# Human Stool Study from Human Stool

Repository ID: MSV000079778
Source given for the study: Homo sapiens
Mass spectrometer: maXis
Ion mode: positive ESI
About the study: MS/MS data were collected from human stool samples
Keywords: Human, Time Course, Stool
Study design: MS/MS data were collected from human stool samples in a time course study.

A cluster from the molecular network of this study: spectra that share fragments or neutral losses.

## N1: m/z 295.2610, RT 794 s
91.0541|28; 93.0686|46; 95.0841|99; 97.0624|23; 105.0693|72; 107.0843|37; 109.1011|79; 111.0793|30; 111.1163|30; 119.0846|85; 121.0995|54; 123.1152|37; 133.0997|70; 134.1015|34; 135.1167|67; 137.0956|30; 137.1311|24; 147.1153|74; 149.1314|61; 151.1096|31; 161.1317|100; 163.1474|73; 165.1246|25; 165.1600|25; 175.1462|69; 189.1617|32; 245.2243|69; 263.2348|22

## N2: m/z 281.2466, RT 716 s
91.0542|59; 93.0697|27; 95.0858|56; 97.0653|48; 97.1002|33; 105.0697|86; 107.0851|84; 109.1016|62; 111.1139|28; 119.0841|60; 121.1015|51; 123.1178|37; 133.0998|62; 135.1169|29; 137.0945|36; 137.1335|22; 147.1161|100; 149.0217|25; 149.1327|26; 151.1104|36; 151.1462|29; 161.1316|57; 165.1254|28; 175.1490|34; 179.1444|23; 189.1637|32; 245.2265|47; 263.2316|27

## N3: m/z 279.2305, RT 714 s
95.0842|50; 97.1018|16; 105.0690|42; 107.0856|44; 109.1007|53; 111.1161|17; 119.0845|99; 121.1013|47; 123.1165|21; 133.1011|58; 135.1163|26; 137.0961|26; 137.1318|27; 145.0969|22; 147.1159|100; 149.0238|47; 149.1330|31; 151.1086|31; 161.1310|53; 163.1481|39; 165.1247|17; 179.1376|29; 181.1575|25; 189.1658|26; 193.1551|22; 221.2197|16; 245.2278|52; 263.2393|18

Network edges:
N1 vs N2: delta m/z 14.0144, +CH2
N2 vs N3: delta m/z 2.0161, +H2

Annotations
N2: Tentative: FA 18:2 (C18H32O2, [M+H]+). Compound class: fatty acid.
N1: The ion is C19H35O2+. Likely class: Fatty Acyls.
N3: The ion is C18H31O2+.
